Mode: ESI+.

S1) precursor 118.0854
[58.065,100] = C3H8N+ (loss of C2H4O2),
[57.057,51],
[56.048,13] = C3H6N+ (loss of C2H6O2),
[55.934,27]
Annotation: The ion is C5H12NO2+. Retention 10 s.

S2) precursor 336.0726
[108.078,100],
[107.055,71],
[98.977,29],
[94.062,56],
[81.045,29] = C4H5N2+,
[80.048,5],
[69.032,86],
[66.040,39]
Annotation: Likely formula C11H15N5O4S ([M+Na]+, ion C11H15N5NaO4S+). Another ion of the same compound would help confirm this. Retention 21 s.

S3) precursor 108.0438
[80.047,35],
[75.008,18],
[67.039,17],
[64.030,11],
[63.019,11],
[62.012,48],
[61.007,13],
[54.032,8],
[53.997,38] = C2NO+ (loss of C4H6),
[53.037,31] = C4H5+ (loss of C2HNO),
[52.018,33],
[51.023,41] = C4H3+ (loss of C2H3NO),
[51.010,9],
[50.014,100]
Annotation: Likely formula C6H5NO ([M+H]+, ion C6H6NO+). Retention 22 s.
Structure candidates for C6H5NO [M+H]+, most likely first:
5-methylidenepyridin-2-one, C=C1C=CC(=O)N=C1, p=0.08
3-methylidenepyridin-2-one, C=C1C=CC=NC1=O, p=0.04
1,4-benzoquinone imine, N=C1C=CC(=O)C=C1, p=0.03
something else, p=0.85

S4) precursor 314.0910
[137.063,4],
[136.060,19],
[120.036,9],
[119.034,100],
[97.026,6],
[92.022,18],
[82.039,17] = C3H4N3+,
[69.049,5],
[69.033,10] = C4H5O+,
[67.025,4],
[65.013,3],
[61.007,21],
[55.017,3],
[53.038,4]
Annotation: Likely formula C11H15N5O4S ([M+H]+, ion C11H16N5O4S+). Retention 23 s.
Structure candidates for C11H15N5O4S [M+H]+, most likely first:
5'-Deoxy-5'-(methylsulfinyl)adenosine, C[S+]([O-])CC1OC(n2cnc3c(N)ncnc32)C(O)C1O, p=0.21
something else, p=0.79

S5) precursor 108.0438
[74.012,6],
[66.032,19] = C4H4N+ (loss of C2H2O),
[66.013,24],
[55.934,9],
[54.935,5],
[53.998,29] = C2NO+ (loss of C4H6),
[53.038,32] = C4H5+ (loss of C2HNO),
[53.000,11],
[52.030,32],
[52.016,20],
[51.023,38] = C4H3+ (loss of C2H3NO),
[50.015,100]
Annotation: The ion is C6H6NO+. Retention 24 s.

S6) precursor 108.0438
[94.027,19] = C5H4NO+ (loss of CH2),
[80.047,26],
[67.039,45],
[67.019,21] = C4H3O+ (loss of C2H3N),
[66.035,47] = C4H4N+ (loss of C2H2O),
[63.022,47] = C5H3+ (loss of CH3NO),
[62.013,42],
[55.934,26],
[54.029,23],
[53.996,70] = C2NO+ (loss of C4H6),
[53.037,46] = C4H5+ (loss of C2HNO),
[52.019,51] = C3H2N+ (loss of C3H4O),
[51.022,50] = C4H3+ (loss of C2H3NO),
[50.014,100]
Annotation: Likely formula C6H5NO ([M+H]+, ion C6H6NO+). Retention 25 s.
Structure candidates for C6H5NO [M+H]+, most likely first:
5-methylidenepyridin-2-one, C=C1C=CC(=O)N=C1, p=0.08
3-methylidenepyridin-2-one, C=C1C=CC=NC1=O, p=0.04
1,4-benzoquinone imine, N=C1C=CC(=O)C=C1, p=0.03
something else, p=0.85

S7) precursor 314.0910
[248.044,5] = C6H10N5O4S+ (loss of C5H6),
[136.058,39],
[119.035,100],
[109.047,15],
[97.031,14],
[94.037,6],
[92.024,7] = C4H2N3+,
[83.952,8],
[82.038,14] = C3H4N3+,
[69.035,19] = C4H5O+,
[67.032,6],
[65.011,21],
[61.013,9],
[51.022,6] = C4H3+
Annotation: Likely formula C11H15N5O4S ([M+H]+, ion C11H16N5O4S+). Retention 30 s.
Structure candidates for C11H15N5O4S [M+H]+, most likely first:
5'-Deoxy-5'-(methylsulfinyl)adenosine, C[S+]([O-])CC1OC(n2cnc3c(N)ncnc32)C(O)C1O, p=0.21
something else, p=0.79

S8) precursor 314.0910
[136.061,27],
[120.037,15],
[119.034,100],
[97.028,11] = C5H5O2+,
[95.058,6],
[95.046,10],
[94.040,16] = C4H4N3+,
[92.023,15] = C4H2N3+,
[77.010,13],
[69.034,19] = C4H5O+,
[68.022,9],
[67.029,18] = C3H3N2+,
[55.930,9],
[55.029,11] = C2H3N2+
Annotation: Likely formula C11H15N5O4S ([M+H]+, ion C11H16N5O4S+). Retention 30 s.
Structure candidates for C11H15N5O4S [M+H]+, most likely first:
5'-Deoxy-5'-(methylsulfinyl)adenosine, C[S+]([O-])CC1OC(n2cnc3c(N)ncnc32)C(O)C1O, p=0.21
something else, p=0.79

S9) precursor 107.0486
[78.003,10],
[74.015,18],
[61.004,23],
[55.935,13],
[54.036,11],
[53.006,3],
[51.023,100] = C4H3+ (loss of C3H4O),
[50.014,81]
Annotation: The ion is C7H7O+. Retention 38 s.

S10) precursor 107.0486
[74.015,15],
[63.019,9],
[62.013,71],
[61.007,22],
[55.933,61],
[53.938,8],
[53.038,23] = C4H5+ (loss of C3H2O),
[52.025,1],
[50.015,100]
Annotation: The ion is C7H7O+. Retention 42 s.

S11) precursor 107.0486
[76.016,5],
[74.012,13],
[63.023,52] = C5H3+ (loss of C2H4O),
[62.015,69],
[61.007,20],
[55.934,53],
[53.003,11] = C3HO+ (loss of C4H6),
[51.022,41] = C4H3+ (loss of C3H4O),
[50.968,18],
[50.015,100]
Annotation: The ion is C7H7O+. Retention 43 s.

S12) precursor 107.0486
[74.015,6],
[67.042,5],
[63.019,5],
[62.014,48],
[61.006,10],
[55.934,41],
[53.935,6],
[52.032,12],
[51.023,34] = C4H3+ (loss of C3H4O),
[51.010,5],
[50.015,100]
Annotation: The ion is C7H7O+. Retention 43 s.

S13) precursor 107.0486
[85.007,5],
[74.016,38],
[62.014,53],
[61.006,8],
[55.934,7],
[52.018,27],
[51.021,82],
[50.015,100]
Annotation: The ion is C7H7O+. Retention 44 s.

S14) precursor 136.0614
[77.037,5],
[77.013,17] = C4HN2+ (loss of CH5N3),
[68.012,3],
[67.048,5],
[67.027,14] = C3H3N2+ (loss of C2H3N3),
[66.020,14],
[66.007,8],
[65.013,100] = C3HN2+ (loss of C2H5N3),
[64.938,3],
[55.933,15],
[55.030,36] = C2H3N2+ (loss of C3H3N3),
[54.033,27] = C3H4N+ (loss of C2H2N4),
[53.011,8],
[51.021,31]
Annotation: The ion is C5H6N5+. Retention 45 s.

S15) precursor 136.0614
[91.016,6],
[78.029,15],
[66.019,27],
[66.007,13],
[65.040,13],
[65.012,100] = C3HN2+ (loss of C2H5N3),
[55.933,29],
[55.035,11],
[55.028,16] = C2H3N2+ (loss of C3H3N3),
[53.012,32] = C2HN2+ (loss of C3H5N3),
[51.020,6]
Annotation: The ion is C5H6N5+. Retention 45 s.

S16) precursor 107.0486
[74.013,15],
[63.023,22] = C5H3+ (loss of C2H4O),
[62.015,33],
[61.007,9],
[55.934,9],
[54.006,3],
[52.031,13],
[52.018,5],
[51.023,100] = C4H3+ (loss of C3H4O),
[50.013,54]
Annotation: The ion is C7H7O+. Retention 45 s.

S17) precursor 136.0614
[92.021,9],
[76.006,5],
[67.025,3],
[66.024,8],
[66.018,4],
[65.037,9],
[65.012,100] = C3HN2+ (loss of C2H5N3),
[64.005,16],
[55.027,20] = C2H3N2+ (loss of C3H3N3),
[53.012,30] = C2HN2+ (loss of C3H5N3)
Annotation: The ion is C5H6N5+. Retention 46 s.

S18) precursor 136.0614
[94.063,17],
[80.047,29],
[77.013,2],
[76.001,14],
[65.013,100] = C3HN2+ (loss of C2H5N3),
[55.937,19],
[55.027,16] = C2H3N2+ (loss of C3H3N3),
[53.038,14],
[53.012,9] = C2HN2+ (loss of C3H5N3),
[51.021,12],
[51.011,10]
Annotation: The ion is C5H6N5+. Retention 46 s.

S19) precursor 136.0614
[77.038,29],
[77.013,13] = C4HN2+ (loss of CH5N3),
[76.008,9],
[68.036,11],
[66.021,16],
[65.014,100] = C3HN2+ (loss of C2H5N3),
[55.939,2],
[55.030,17] = C2H3N2+ (loss of C3H3N3),
[53.012,34] = C2HN2+ (loss of C3H5N3)
Annotation: The ion is C5H6N5+. Retention 46 s.

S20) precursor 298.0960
[136.061,31] = C5H6N5+ protonated adenine,
[120.038,12],
[119.033,100] = C5H3N4+ (loss of C6H13NO3S),
[94.039,15] = C4H4N3+,
[92.023,33] = C4H2N3+,
[82.039,7] = C3H4N3+,
[75.027,13] = C3H7S+,
[71.009,3],
[67.028,15] = C3H3N2+,
[65.012,11] = C3HN2+,
[63.004,7],
[61.010,34] = C2H5S+,
[58.995,3] = C2H3S+,
[57.031,5]
Annotation: C11H15N5O3S, seen as [M+H]+. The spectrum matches 5'-methylthioadenosine, CSCC1OC(n2cnc3c(N)ncnc32)C(O)C1O (MSI level 2). Class: Nucleosides, nucleotides, and analogues > 5-deoxyribonucleosides. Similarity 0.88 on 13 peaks. Retention 46 s.

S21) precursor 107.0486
[80.046,6],
[67.016,23] = C4H3O+ (loss of C3H4),
[66.032,5],
[63.020,5],
[62.013,28],
[61.004,7],
[55.933,63],
[53.038,64] = C4H5+ (loss of C3H2O),
[52.020,10],
[51.022,100] = C4H3+ (loss of C3H4O),
[50.015,92]
Annotation: The ion is C7H7O+. Retention 52 s.

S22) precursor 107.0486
[76.018,12],
[74.012,14],
[67.039,24],
[66.033,41],
[64.024,26],
[63.022,30] = C5H3+ (loss of C2H4O),
[62.014,85],
[55.935,28],
[53.038,96] = C4H5+ (loss of C3H2O),
[51.023,62] = C4H3+ (loss of C3H4O),
[50.014,100]
Annotation: The ion is C7H7O+. Retention 53 s.

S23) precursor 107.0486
[92.081,10],
[80.050,29],
[66.032,34],
[63.022,9] = C5H3+ (loss of C2H4O),
[62.015,28],
[55.933,37],
[55.015,15],
[53.935,8],
[53.039,32] = C4H5+ (loss of C3H2O),
[53.000,18],
[51.022,92] = C4H3+ (loss of C3H4O),
[50.014,100]
Annotation: The ion is C7H7O+. Retention 54 s.

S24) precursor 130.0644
[77.039,4] = C6H5+ phenyl,
[76.028,2],
[75.023,8],
[74.014,12],
[73.009,1],
[63.024,7] = C5H3+ (loss of C4H5N),
[62.014,2],
[52.026,2],
[51.024,100] = C4H3+ (loss of C5H5N),
[50.016,21]
Annotation: Quinoline, C9H7N, [M+H]+, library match (level 2). SMILES c1ccc2ncccc2c1. (Quinolines and derivatives). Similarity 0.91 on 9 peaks. Retention 73 s.

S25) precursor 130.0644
[77.040,9] = C6H5+ phenyl,
[75.022,2],
[74.016,14],
[73.007,3],
[65.029,3],
[64.027,2],
[63.025,14],
[62.015,6],
[52.030,6],
[51.024,100],
[50.016,38]
Annotation: [M+H]+, C9H7N, c1ccc2ncccc2c1, Quinoline [level 2]. Compound class: Organoheterocyclic compounds > Quinolines and derivatives. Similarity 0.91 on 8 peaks. Retention 74 s.

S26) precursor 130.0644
[103.049,3],
[77.040,9],
[74.018,14],
[63.023,3] = C5H3+ (loss of C4H5N),
[62.018,4],
[52.028,13],
[51.059,2],
[51.025,100],
[50.017,28]
Annotation: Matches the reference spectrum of Quinoline. Formula C9H7N, ion [M+H]+, structure c1ccc2ncccc2c1. Belongs to Quinolines and derivatives. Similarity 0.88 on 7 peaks. Retention 74 s.

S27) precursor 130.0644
[102.047,3],
[78.046,2],
[77.040,4],
[76.028,4],
[75.025,5],
[74.016,6],
[63.025,10],
[62.017,8],
[52.027,5],
[51.024,100] = C4H3+ (loss of C5H5N),
[50.017,28]
Annotation: Level 2: Quinoline | C9H7N | [M+H]+ | c1ccc2ncccc2c1. (Quinolines and derivatives). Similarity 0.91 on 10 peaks. Retention 75 s.

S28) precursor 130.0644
[86.013,4],
[77.036,3],
[75.023,6],
[75.009,2],
[74.015,13],
[73.007,2],
[72.933,4],
[63.020,2],
[62.014,9],
[61.004,2],
[52.029,5],
[52.017,4],
[51.022,100] = C4H3+ (loss of C5H5N),
[50.015,27]
Annotation: Neutral formula C9H7N ([M+H]+); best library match Quinoline, SMILES c1ccc2ncccc2c1. Compound class: Quinolines and derivatives. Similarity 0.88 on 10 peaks. Retention 77 s.

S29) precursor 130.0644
[87.021,2],
[77.039,2] = C6H5+ phenyl,
[76.019,3],
[75.021,2],
[74.013,3],
[73.007,3],
[64.031,1],
[63.022,4] = C5H3+ (loss of C4H5N),
[62.013,6],
[52.025,13],
[51.022,100] = C4H3+ (loss of C5H5N),
[50.014,34]
Annotation: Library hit: Quinoline; C9H7N; [M+H]+; c1cccc2cccnc12. Belongs to Organoheterocyclic compounds / Quinolines and derivatives. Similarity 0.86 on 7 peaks. Retention 78 s.

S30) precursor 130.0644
[89.034,1],
[86.013,3],
[77.037,3] = C6H5+ phenyl,
[75.019,1],
[74.014,10],
[63.022,10] = C5H3+ (loss of C4H5N),
[62.014,4],
[52.022,2],
[51.022,100] = C4H3+ (loss of C5H5N),
[50.015,29]
Annotation: Quinoline, C9H7N, [M+H]+, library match (level 2). SMILES c1ccc2ncccc2c1. (Organoheterocyclic compounds / Quinolines and derivatives). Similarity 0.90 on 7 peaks. Retention 78 s.

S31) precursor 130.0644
[89.038,2],
[77.037,4] = C6H5+ phenyl,
[76.015,5],
[75.019,6],
[74.016,13],
[71.995,3],
[63.021,13],
[62.014,2],
[52.024,3],
[51.022,100] = C4H3+ (loss of C5H5N),
[50.014,44]
Annotation: Quinoline, C9H7N, [M+H]+, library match (level 2). SMILES c1ccc2ncccc2c1. Compound class: Organoheterocyclic compounds > Quinolines and derivatives. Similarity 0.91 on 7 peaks. Retention 78 s.

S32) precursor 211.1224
[179.057,20],
[155.065,21],
[154.064,97] = C11H8N+ (loss of C3H7N),
[140.049,28] = C10H6N+ (loss of C4H9N),
[129.054,17],
[128.054,77],
[127.053,100] = C10H7+ (loss of C4H8N2),
[113.037,26] = C9H5+ (loss of C5H10N2),
[102.044,44],
[101.038,20] = C8H5+ (loss of C6H10N2),
[89.039,29] = C7H5+ (loss of C7H10N2),
[77.038,38] = C6H5+ (loss of C8H10N2),
[75.022,49],
[65.038,22] = C5H5+ (loss of C9H10N2)
Annotation: Likely formula C14H14N2 ([M+H]+, ion C14H15N2+). Retention 79 s.
Structure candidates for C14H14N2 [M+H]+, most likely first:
1-propyl-9H-pyrido[3,4-b]indole, CCCc1nccc2c1[nH]c1ccccc12, p=0.41
something else, p=0.59

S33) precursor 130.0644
[89.034,1],
[85.003,3],
[77.039,8] = C6H5+ phenyl,
[76.033,2],
[75.021,7],
[74.014,18],
[63.023,11] = C5H3+ (loss of C4H5N),
[62.013,3],
[52.023,5],
[51.022,100] = C4H3+ (loss of C5H5N),
[50.014,28]
Annotation: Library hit: Quinoline; C9H7N; [M+H]+; c1ccc2ncccc2c1. Class: Organoheterocyclic compounds / Quinolines and derivatives. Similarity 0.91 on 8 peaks. Retention 79 s.

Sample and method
Organism or sample type: Antarctic bacteria
Instrument: Agilent QTOF
Preparation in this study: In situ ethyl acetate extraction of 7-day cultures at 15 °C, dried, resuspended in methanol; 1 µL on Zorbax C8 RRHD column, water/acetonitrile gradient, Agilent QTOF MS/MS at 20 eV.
Treatment: sodium nitroprusside (SNP)
Medium: M2
Study: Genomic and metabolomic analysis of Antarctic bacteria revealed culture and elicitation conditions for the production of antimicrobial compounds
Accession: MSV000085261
